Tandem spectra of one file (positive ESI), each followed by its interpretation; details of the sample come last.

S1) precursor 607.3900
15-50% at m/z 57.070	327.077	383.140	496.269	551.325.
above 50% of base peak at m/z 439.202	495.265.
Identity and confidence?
Likely formula C38H55O4P ([M+H]+, ion C38H56O4P+). Retention time: 10.8 min.
Fragment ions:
m/z 57.070 C4H9+
m/z 383.140 C22H24O4P+
m/z 439.202 C26H32O4P+
m/z 495.265 C30H40O4P+
m/z 551.325 C34H48O4P+
Structure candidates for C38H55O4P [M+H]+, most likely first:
0.15 CC(C)(C)c1ccc(OP(=O)(Oc2ccc(C(C)(C)C)cc2C(C)(C)C)Oc2ccc(C(C)(C)C)cc2C(C)(C)C)cc1 (in silico)
0.14 (2-tert-butylphenyl) bis(2,4-ditert-butylphenyl) phosphate, CC(C)(C)c1ccc(OP(=O)(Oc2ccccc2C(C)(C)C)Oc2ccc(C(C)(C)C)cc2C(C)(C)C)c(C(C)(C)C)c1
0.71 not listed

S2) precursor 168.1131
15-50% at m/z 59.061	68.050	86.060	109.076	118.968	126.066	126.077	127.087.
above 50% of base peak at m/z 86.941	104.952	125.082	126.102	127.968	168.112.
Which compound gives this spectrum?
The ion is C8H14N3O+. This ion alone may not settle the call. Retention time: 10.9 min.
Fragment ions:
m/z 59.061 C2H7N2+
m/z 68.050 C4H6N+
m/z 86.060 C4H8NO+
m/z 109.076 C6H9N2+
m/z 126.066 C5H8N3O+
m/z 126.102 C6H12N3+
m/z 127.087 C6H11N2O+
m/z 168.112 precursor

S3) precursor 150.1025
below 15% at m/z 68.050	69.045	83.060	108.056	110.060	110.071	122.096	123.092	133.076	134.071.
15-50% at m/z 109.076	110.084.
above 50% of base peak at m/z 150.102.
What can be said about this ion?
The ion is C8H12N3+. Retention time: 11.0 min.
Fragment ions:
m/z 68.050 C4H6N+
m/z 69.045 C3H5N2+
m/z 83.060 C4H7N2+
m/z 108.056 C5H6N3+
m/z 109.076 C6H9N2+
m/z 110.071 C5H8N3+
m/z 123.092 C7H11N2+
m/z 133.076 C8H9N2+
m/z 134.071 C7H8N3+
m/z 150.102 precursor

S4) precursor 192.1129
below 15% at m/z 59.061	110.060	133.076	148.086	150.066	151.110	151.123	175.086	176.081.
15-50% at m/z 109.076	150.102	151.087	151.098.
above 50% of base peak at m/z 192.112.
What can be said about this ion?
The ion is C10H14N3O+. Retention time: 11.0 min.
Fragment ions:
m/z 59.061 C2H7N2+
m/z 109.076 C6H9N2+
m/z 110.060 C6H8NO+
m/z 133.076 C8H9N2+
m/z 148.086 C8H10N3+
m/z 150.066 C7H8N3O+
m/z 150.102 C8H12N3+
m/z 151.087 C8H11N2O+
m/z 175.086 C10H11N2O+
m/z 176.081 C9H10N3O+
m/z 192.112 precursor

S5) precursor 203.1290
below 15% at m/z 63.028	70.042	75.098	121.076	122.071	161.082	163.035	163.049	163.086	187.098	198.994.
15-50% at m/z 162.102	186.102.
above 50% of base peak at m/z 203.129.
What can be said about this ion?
The ion is C11H15N4+. Retention time: 11.1 min.
Fragment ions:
m/z 121.076 C7H9N2+
m/z 122.071 C6H8N3+
m/z 161.082 C8H9N4+
m/z 162.102 C9H12N3+
m/z 186.102 C11H12N3+
m/z 187.098 C10H11N4+
m/z 203.129 precursor

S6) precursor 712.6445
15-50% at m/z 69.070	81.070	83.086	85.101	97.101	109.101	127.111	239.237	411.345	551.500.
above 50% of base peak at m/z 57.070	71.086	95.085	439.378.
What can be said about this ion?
Level 3: TG 40:0 | C43H82O6 | [M+NH4]+. Retention time: 11.1 min.
Fragment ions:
m/z 57.070 C4H9+
m/z 69.070 C5H9+
m/z 71.086 C5H11+
m/z 81.070 C6H9+
m/z 83.086 C6H11+
m/z 85.101 C6H13+
m/z 95.085 C7H11+
m/z 97.101 C7H13+
m/z 109.101 C8H13+
m/z 127.111 C8H15O+
m/z 239.237 C16H31O+
m/z 411.345 C25H47O4+
m/z 439.378 C27H51O4+
m/z 551.500 C35H67O4+

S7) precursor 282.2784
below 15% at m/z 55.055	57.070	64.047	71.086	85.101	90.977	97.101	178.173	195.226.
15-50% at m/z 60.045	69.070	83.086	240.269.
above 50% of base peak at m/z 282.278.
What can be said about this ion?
The ion is C18H36NO+. Retention time: 11.2 min.
Fragment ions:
m/z 55.055 C4H7+
m/z 57.070 C4H9+
m/z 60.045 C2H6NO+
m/z 69.070 C5H9+
m/z 71.086 C5H11+
m/z 83.086 C6H11+
m/z 85.101 C6H13+
m/z 97.101 C7H13+
m/z 240.269 C16H34N+
m/z 282.278 precursor
Structure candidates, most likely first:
0.44 N-[(E)-hexadec-2-enyl]acetamide, CCCCCCCCCCCCCC=CCNC(C)=O as [M+H]+
0.08 N-[(2S,3R)-3-hydroxyhexadecan-2-yl]acetamide, CCCCCCCCCCCCCC(O)C(C)NC(C)=O as [M+H-H2O]+
0.48 not listed

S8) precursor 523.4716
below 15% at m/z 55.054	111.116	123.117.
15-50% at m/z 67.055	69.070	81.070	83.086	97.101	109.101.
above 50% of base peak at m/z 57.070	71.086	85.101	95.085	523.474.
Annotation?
Likely formula C33H64O5 ([M+H-H2O]+, ion C33H63O4+). Class: Glycerolipids. Retention time: 11.2 min.
Fragment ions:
m/z 55.054 C4H7+
m/z 57.070 C4H9+
m/z 67.055 C5H7+
m/z 69.070 C5H9+
m/z 71.086 C5H11+
m/z 81.070 C6H9+
m/z 83.086 C6H11+
m/z 85.101 C6H13+
m/z 95.085 C7H11+
m/z 97.101 C7H13+
m/z 109.101 C8H13+
m/z 111.116 C8H15+
m/z 123.117 C9H15+
m/z 523.474 precursor

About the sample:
Acquired on: Q Exactive
Method: C18 RP-UHPLC positive, Q Exactive
Run type: blank
Title: cheese cultures - Jan 2018
